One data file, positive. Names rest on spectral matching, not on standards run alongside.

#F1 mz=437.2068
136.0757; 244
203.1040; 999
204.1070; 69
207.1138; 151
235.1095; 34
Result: Likely formula C20H28N4O7 ([M+H]+, ion C20H29N4O7+). Confidence 0.95. It comes off at 35 s.
Possible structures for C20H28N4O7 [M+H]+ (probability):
- CC(N)C(=O)NC(Cc1ccc(O)cc1)C(=O)N1CCCC1C(=O)NC(CO)C(=O)O (in silico): 0.21
- none of these: 0.79
Annotated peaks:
- 136.0757: C8H10NO+

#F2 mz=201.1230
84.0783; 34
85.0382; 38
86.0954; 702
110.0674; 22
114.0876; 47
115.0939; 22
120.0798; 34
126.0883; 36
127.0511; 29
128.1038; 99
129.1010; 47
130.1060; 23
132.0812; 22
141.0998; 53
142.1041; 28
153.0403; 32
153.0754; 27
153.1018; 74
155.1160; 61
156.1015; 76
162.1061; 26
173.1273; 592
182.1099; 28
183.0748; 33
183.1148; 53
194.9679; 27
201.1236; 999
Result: Likely formula C9H16N2O3 ([M+H]+, ion C9H17N2O3+). Confidence 0.93. It comes off at 36 s.
Possible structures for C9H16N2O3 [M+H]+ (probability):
- CC(C)CC1N=C(O)C(CO)N=C1O: 0.30
- Cyclo-(Ile-Ser), CCC(C)C1NC(=O)C(CO)NC1=O: 0.26
- none of these: 0.44
Annotated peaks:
- 85.0382: C3H5N2O+
- 86.0954: C5H12N+
- 120.0798: C8H10N+ (loss of CH7NO3)
- 127.0511: C5H7N2O2+ (loss of C4H10O)
- 129.1010: C6H13N2O+ (loss of C3H4O2)
- 141.0998: C7H13N2O+ (loss of C2H4O2)
- 153.1018: C8H13N2O+ (loss of CH4O2)
- 155.1160: C8H15N2O+ (loss of CH2O2)
- 156.1015: C8H14NO2+ (loss of CH3NO)
- 173.1273: C8H17N2O2+ (loss of CO)
- 201.1236: C9H17N2O3+ (precursor)

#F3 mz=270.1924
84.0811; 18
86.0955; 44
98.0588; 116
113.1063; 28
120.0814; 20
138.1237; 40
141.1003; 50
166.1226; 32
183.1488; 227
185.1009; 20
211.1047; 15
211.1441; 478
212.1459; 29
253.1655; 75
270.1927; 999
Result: Likely formula C12H23N5O2 ([M+H]+, ion C12H24N5O2+). Likely class: Carboxylic acids and derivatives. Confidence 0.96. It comes off at 38 s.
Possible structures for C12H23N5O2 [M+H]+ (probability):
- cyclo(L-Leu-Arg), CC(C)CC1NC(=O)C(CCCNC(=N)N)NC1=O: 0.44
- CCC(C)C1NC(=O)C(CCCNC(=N)N)NC1=O (in silico): 0.07
- none of these: 0.49
Annotated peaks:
- 86.0955: C5H12N+
- 98.0588: C5H8NO+
- 113.1063: C6H13N2+
- 120.0814: C8H10N+
- 166.1226: C10H16NO+
- 183.1488: C10H19N2O+ (loss of C2H5N3O)
- 185.1009: C7H13N4O2+ (loss of C5H11N)
- 211.1441: C11H19N2O2+ (loss of CH5N3)
- 253.1655: C12H21N4O2+ (loss of NH3)
- 270.1927: C12H24N5O2+ (precursor)

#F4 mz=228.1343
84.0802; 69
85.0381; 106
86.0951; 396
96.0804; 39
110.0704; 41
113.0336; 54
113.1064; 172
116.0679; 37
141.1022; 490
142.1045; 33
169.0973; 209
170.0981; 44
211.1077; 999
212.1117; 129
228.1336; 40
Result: Likely formula C10H17N3O3 ([M+H]+, ion C10H18N3O3+). Confidence 0.88. It comes off at 38 s.
Possible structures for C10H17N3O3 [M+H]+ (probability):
- Cordycedipeptide A, CCC(C)C1NC(=O)C(CC(N)=O)NC1=O: 0.39
- CC(C)CC1NC(=O)C(CC(N)=O)NC1=O: 0.20
- none of these: 0.41
Annotated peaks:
- 84.0802: C5H10N+
- 85.0381: C3H5N2O+
- 86.0951: C5H12N+
- 110.0704: C5H8N3+
- 113.0336: C4H5N2O2+
- 113.1064: C6H13N2+
- 141.1022: C7H13N2O+ (loss of C3H5NO2)
- 169.0973: C8H13N2O2+ (loss of C2H5NO)
- 211.1077: C10H15N2O3+ (loss of NH3)
- 228.1336: C10H18N3O3+ (precursor)

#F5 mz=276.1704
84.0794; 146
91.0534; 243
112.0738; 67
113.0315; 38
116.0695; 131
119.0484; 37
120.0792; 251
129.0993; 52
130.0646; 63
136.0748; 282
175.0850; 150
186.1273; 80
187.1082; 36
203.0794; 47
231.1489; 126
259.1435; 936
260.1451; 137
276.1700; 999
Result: Ion formula C15H22N3O2+; adduct and structure open. Confidence 1.00. It comes off at 37 s.
Possible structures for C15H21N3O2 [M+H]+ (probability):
- 3-(4-aminobutyl)-6-benzylpiperazine-2,5-dione, NCCCCC1NC(=O)C(Cc2ccccc2)NC1=O: 0.41
- none of these: 0.59
Annotated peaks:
- 84.0794: C5H10N+
- 91.0534: C7H7+
- 112.0738: C6H10NO+
- 116.0695: C5H10NO2+
- 120.0792: C8H10N+
- 130.0646: C9H8N+
- 136.0748: C8H10NO+
- 175.0850: C10H11N2O+
- 186.1273: C13H16N+ (loss of C2H6N2O2)
- 203.0794: C11H11N2O2+ (loss of C4H11N)
- 231.1489: C14H19N2O+ (loss of CH3NO)
- 259.1435: C15H19N2O2+ (loss of NH3)
- 276.1700: C15H22N3O2+ (precursor)

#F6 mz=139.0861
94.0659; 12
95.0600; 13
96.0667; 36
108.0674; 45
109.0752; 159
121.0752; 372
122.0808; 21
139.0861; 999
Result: Likely formula C7H10N2O ([M+H]+, ion C7H11N2O+). Confidence 0.93. It comes off at 41 s.
Possible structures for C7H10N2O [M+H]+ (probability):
- 2-(3-methylpyrazin-2-yl)ethanol, Cc1nccnc1CCO: 0.24
- 2-(6-methylpyrazin-2-yl)ethanol, Cc1cncc(CCO)n1: 0.21
- 2-(5-methylpyrazin-2-yl)ethanol, Cc1cnc(CCO)cn1: 0.05
- 3-(2-methyl-1H-imidazol-5-yl)prop-2-en-1-ol, Cc1ncc(C=CCO)[nH]1: 0.03
- none of these: 0.47
Annotated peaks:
- 109.0752: C6H9N2+ (loss of CH2O)
- 121.0752: C7H9N2+ (loss of H2O)
- 139.0861: C7H11N2O+ (precursor)

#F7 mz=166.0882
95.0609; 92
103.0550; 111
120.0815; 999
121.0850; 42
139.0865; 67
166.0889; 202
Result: Ion formula C9H12NO2+; adduct and structure open. Likely class: Carboxylic acids and derivatives. Confidence 1.00. It comes off at 34 s.
Annotated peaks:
- 103.0550: C8H7+ (loss of CH5NO2)
- 120.0815: C8H10N+ (loss of CH2O2)

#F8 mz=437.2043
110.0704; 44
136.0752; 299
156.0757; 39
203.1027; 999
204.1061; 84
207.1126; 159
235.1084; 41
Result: Likely formula C20H28N4O7 ([M+H]+, ion C20H29N4O7+). Likely class: Polypeptides. Confidence 0.95. It comes off at 35 s.
Possible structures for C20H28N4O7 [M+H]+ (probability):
- CC(N)C(=O)NC(Cc1ccc(O)cc1)C(=O)N1CCCC1C(=O)NC(CO)C(=O)O (in silico): 0.21
- none of these: 0.79
Annotated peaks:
- 110.0704: C5H8N3+
- 136.0752: C8H10NO+
- 203.1027: C8H15N2O4+
- 207.1126: C11H15N2O2+

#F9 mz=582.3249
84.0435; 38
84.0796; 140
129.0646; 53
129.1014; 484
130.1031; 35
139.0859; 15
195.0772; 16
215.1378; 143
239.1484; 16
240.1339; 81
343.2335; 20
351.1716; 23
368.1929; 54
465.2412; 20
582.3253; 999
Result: Likely formula C26H43N7O8 ([M+H]+, ion C26H44N7O8+). Confidence 0.99. It comes off at 40 s.
Annotated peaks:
- 84.0435: C4H6NO+
- 84.0796: C5H10N+
- 129.0646: C5H9N2O2+
- 129.1014: C6H13N2O+
- 215.1378: C10H19N2O3+
- 240.1339: C11H18N3O3+
- 351.1716: C14H27N2O8+
- 368.1929: C16H26N5O5+
- 582.3253: C26H44N7O8+ (precursor)

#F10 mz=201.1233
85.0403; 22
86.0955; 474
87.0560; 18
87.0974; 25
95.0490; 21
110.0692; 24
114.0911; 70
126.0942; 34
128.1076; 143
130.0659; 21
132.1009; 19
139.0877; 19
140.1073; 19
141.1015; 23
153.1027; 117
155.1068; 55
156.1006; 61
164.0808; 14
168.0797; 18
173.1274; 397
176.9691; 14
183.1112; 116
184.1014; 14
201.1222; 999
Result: Likely formula C9H16N2O3 ([M+H]+, ion C9H17N2O3+). Confidence 0.93. It comes off at 38 s.
Possible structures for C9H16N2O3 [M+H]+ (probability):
- CC(C)CC1N=C(O)C(CO)N=C1O: 0.30
- Cyclo-(Ile-Ser), CCC(C)C1NC(=O)C(CO)NC1=O: 0.26
- none of these: 0.44
Annotated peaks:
- 85.0403: C3H5N2O+
- 86.0955: C5H12N+
- 95.0490: C6H7O+
- 114.0911: C6H12NO+ (loss of C3H5NO2)
- 128.1076: C7H14NO+ (loss of C2H3NO2)
- 130.0659: C9H8N+ (loss of H9NO3)
- 141.1015: C7H13N2O+ (loss of C2H4O2)
- 153.1027: C8H13N2O+ (loss of CH4O2)
- 156.1006: C8H14NO2+ (loss of CH3NO)
- 173.1274: C8H17N2O2+ (loss of CO)
- 183.1112: C9H15N2O2+ (loss of H2O)

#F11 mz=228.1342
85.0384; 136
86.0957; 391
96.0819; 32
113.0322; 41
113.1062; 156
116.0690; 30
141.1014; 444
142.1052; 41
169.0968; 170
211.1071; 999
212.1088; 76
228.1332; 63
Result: Likely formula C10H17N3O3 ([M+H]+, ion C10H18N3O3+). Confidence 0.89. It comes off at 40 s.
Possible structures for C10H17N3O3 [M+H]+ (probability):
- Cordycedipeptide A, CCC(C)C1NC(=O)C(CC(N)=O)NC1=O: 0.39
- CC(C)CC1NC(=O)C(CC(N)=O)NC1=O: 0.20
- none of these: 0.41
Annotated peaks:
- 85.0384: C3H5N2O+
- 86.0957: C5H12N+
- 113.1062: C6H13N2+
- 141.1014: C7H13N2O+ (loss of C3H5NO2)
- 169.0968: C8H13N2O2+ (loss of C2H5NO)
- 211.1071: C10H15N2O3+ (loss of NH3)
- 228.1332: C10H18N3O3+ (precursor)

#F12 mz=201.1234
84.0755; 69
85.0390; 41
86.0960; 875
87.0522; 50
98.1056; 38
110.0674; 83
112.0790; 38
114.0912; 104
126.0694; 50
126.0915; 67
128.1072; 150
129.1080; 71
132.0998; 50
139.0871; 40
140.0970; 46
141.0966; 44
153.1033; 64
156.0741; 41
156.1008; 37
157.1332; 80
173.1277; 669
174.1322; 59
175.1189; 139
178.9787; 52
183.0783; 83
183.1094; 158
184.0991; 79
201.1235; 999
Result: Likely formula C9H16N2O3 ([M+H]+, ion C9H17N2O3+). Confidence 0.91. It comes off at 35 s.
Possible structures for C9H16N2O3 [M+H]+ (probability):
- CC(C)CC1N=C(O)C(CO)N=C1O: 0.30
- Cyclo-(Ile-Ser), CCC(C)C1NC(=O)C(CO)NC1=O: 0.26
- none of these: 0.44
Annotated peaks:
- 85.0390: C3H5N2O+
- 86.0960: C5H12N+
- 114.0912: C6H12NO+ (loss of C3H5NO2)
- 126.0915: C7H12NO+ (loss of C2H5NO2)
- 128.1072: C7H14NO+ (loss of C2H3NO2)
- 132.0998: C6H14NO2+ (loss of C3H3NO)
- 139.0871: C7H11N2O+ (loss of C2H6O2)
- 156.1008: C8H14NO2+ (loss of CH3NO)
- 157.1332: C8H17N2O+ (loss of CO2)
- 173.1277: C8H17N2O2+ (loss of CO)
- 201.1235: C9H17N2O3+ (precursor)

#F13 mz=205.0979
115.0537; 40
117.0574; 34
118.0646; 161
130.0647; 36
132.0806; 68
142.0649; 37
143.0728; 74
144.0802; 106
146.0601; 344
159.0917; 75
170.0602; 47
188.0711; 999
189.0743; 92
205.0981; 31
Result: [M+H]+, C11H12N2O2, NC(Cc1c[nH]c2ccccc12)C(=O)O, Tryptophan [level 2] Ambiguous: O=C(O)CNCc1c[nH]c2ccccc12 fits too. It comes off at 45 s.
Annotated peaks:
- 115.0537: C9H7+ (loss of C2H6N2O2)
- 118.0646: C8H8N+ (loss of C3H5NO2)
- 130.0647: C9H8N+ (loss of C2H5NO2)
- 132.0806: C9H10N+ (loss of C2H3NO2)
- 142.0649: C10H8N+ (loss of CH5NO2)
- 144.0802: C10H10N+ (loss of CH3NO2)
- 146.0601: C9H8NO+ (loss of C2H5NO)
- 159.0917: C10H11N2+ (loss of CH2O2)
- 170.0602: C11H8NO+ (loss of H2O + NH3)
- 188.0711: C11H10NO2+ (loss of NH3)
- 205.0981: C11H13N2O2+ (precursor)

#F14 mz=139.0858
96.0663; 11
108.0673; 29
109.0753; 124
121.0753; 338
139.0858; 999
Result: Likely formula C7H10N2O ([M+H]+, ion C7H11N2O+). Confidence 0.93. It comes off at 42 s.
Possible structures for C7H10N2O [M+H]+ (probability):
- 2-(3-methylpyrazin-2-yl)ethanol, Cc1nccnc1CCO: 0.24
- 2-(6-methylpyrazin-2-yl)ethanol, Cc1cncc(CCO)n1: 0.21
- 2-(5-methylpyrazin-2-yl)ethanol, Cc1cnc(CCO)cn1: 0.05
- 3-(2-methyl-1H-imidazol-5-yl)prop-2-en-1-ol, Cc1ncc(C=CCO)[nH]1: 0.03
- none of these: 0.47
Annotated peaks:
- 109.0753: C6H9N2+ (loss of CH2O)
- 121.0753: C7H9N2+ (loss of H2O)
- 139.0858: C7H11N2O+ (precursor)

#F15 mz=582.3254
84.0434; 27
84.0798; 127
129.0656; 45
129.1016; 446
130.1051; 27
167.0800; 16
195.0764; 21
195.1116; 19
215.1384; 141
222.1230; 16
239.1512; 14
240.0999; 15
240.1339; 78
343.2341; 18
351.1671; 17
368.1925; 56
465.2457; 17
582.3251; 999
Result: Likely formula C26H43N7O8 ([M+H]+, ion C26H44N7O8+). Confidence 0.99. It comes off at 41 s.
Annotated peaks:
- 84.0434: C4H6NO+
- 84.0798: C5H10N+
- 129.0656: C5H9N2O2+
- 129.1016: C6H13N2O+
- 195.0764: C9H11N2O3+
- 195.1116: C10H15N2O2+
- 215.1384: C10H19N2O3+
- 240.1339: C11H18N3O3+
- 368.1925: C16H26N5O5+
- 582.3251: C26H44N7O8+ (precursor)

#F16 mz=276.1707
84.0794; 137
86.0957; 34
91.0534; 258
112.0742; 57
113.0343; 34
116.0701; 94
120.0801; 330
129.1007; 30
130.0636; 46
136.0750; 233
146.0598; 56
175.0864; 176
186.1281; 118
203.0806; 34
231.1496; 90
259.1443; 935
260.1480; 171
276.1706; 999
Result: Ion formula C15H22N3O2+; adduct and structure open. Confidence 1.00. It comes off at 35 s.
Possible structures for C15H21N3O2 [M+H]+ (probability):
- 3-(4-aminobutyl)-6-benzylpiperazine-2,5-dione, NCCCCC1NC(=O)C(Cc2ccccc2)NC1=O: 0.41
- none of these: 0.59
Annotated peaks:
- 84.0794: C5H10N+
- 91.0534: C7H7+
- 112.0742: C6H10NO+
- 116.0701: C5H10NO2+
- 120.0801: C8H10N+
- 130.0636: C9H8N+
- 136.0750: C8H10NO+
- 146.0598: C9H8NO+
- 175.0864: C10H11N2O+
- 186.1281: C13H16N+ (loss of C2H6N2O2)
- 231.1496: C14H19N2O+ (loss of CH3NO)
- 259.1443: C15H19N2O2+ (loss of NH3)
- 276.1706: C15H22N3O2+ (precursor)

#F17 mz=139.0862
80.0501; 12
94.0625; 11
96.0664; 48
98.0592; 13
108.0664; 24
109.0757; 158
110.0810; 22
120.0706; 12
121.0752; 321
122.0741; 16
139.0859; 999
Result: Likely formula C7H10N2O ([M+H]+, ion C7H11N2O+). Confidence 0.87. It comes off at 40 s.
Possible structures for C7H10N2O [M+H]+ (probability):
- (5-cyclopropyl-1H-imidazol-2-yl)methanol, OCc1ncc(C2CC2)[nH]1: 0.04
- [1-(1H-imidazol-5-yl)cyclopropyl]methanol, OCC1(c2cnc[nH]2)CC1: 0.04
- 3-(2-methyl-1H-imidazol-5-yl)prop-2-en-1-ol, Cc1ncc(C=CCO)[nH]1: 0.03
- none of these: 0.89
Annotated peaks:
- 98.0592: C5H8NO+ (loss of C2H3N)
- 109.0757: C6H9N2+ (loss of CH2O)
- 121.0752: C7H9N2+ (loss of H2O)
- 139.0859: C7H11N2O+ (precursor)

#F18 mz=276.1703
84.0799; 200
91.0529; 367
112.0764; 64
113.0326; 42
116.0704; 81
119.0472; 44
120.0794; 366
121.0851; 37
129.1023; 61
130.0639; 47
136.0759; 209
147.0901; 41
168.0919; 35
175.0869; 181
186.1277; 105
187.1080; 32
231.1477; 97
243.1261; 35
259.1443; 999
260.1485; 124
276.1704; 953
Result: Ion formula C15H22N3O2+; adduct and structure open. Confidence 1.00. It comes off at 36 s.
Possible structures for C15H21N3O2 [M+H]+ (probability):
- 3-(4-aminobutyl)-6-benzylpiperazine-2,5-dione, NCCCCC1NC(=O)C(Cc2ccccc2)NC1=O: 0.41
- none of these: 0.59
Annotated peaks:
- 84.0799: C5H10N+
- 91.0529: C7H7+
- 112.0764: C6H10NO+
- 113.0326: C4H5N2O2+
- 116.0704: C5H10NO2+
- 120.0794: C8H10N+
- 129.1023: C6H13N2O+
- 130.0639: C9H8N+
- 136.0759: C8H10NO+
- 147.0901: C9H11N2+
- 175.0869: C10H11N2O+
- 186.1277: C13H16N+ (loss of C2H6N2O2)
- 231.1477: C14H19N2O+ (loss of CH3NO)
- 259.1443: C15H19N2O2+ (loss of NH3)
- 276.1704: C15H22N3O2+ (precursor)

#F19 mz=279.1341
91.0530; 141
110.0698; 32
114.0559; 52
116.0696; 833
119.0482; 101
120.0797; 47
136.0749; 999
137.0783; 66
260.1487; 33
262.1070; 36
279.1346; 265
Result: Putatively tyrosyl-proline (C14H18N2O4, [M+H]+): C(N)(Cc1ccc(O)cc1)C(=O)N1CCCC1C(=O)O. It comes off at 38 s.
Annotated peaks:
- 91.0530: C7H7+ benzyl/tropylium
- 114.0559: C5H8NO2+ (*N1CCCC1C(=O)O)
- 116.0696: C5H10NO2+ (*N1CCCC1C(=O)O)
- 119.0482: C8H7O+
- 120.0797: C8H10N+ phenylalanine immonium
- 136.0749: C8H10NO+ tyrosine immonium
- 262.1070: C14H16NO4+ (loss of NH3)
- 279.1346: C14H19N2O4+ (precursor)

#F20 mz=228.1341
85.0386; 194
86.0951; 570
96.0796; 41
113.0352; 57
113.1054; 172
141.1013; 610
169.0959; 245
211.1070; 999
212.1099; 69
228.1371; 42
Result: Likely formula C10H17N3O3 ([M+H]+, ion C10H18N3O3+). Confidence 0.95. It comes off at 37 s.
Possible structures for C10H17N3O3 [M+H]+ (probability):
- CC(C)CC1NC(=O)C(CC(N)=O)NC1=O: 0.30
- Cordycedipeptide A, CCC(C)C1NC(=O)C(CC(N)=O)NC1=O: 0.12
- none of these: 0.58
Annotated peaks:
- 85.0386: C3H5N2O+
- 86.0951: C5H12N+
- 96.0796: C6H10N+
- 113.0352: C4H5N2O2+
- 113.1054: C6H13N2+
- 141.1013: C7H13N2O+ (loss of C3H5NO2)
- 169.0959: C8H13N2O2+ (loss of C2H5NO)
- 211.1070: C10H15N2O3+ (loss of NH3)

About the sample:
Instrument: maXis 4G
Run type: blank
Data set: AMG Bloom Attack
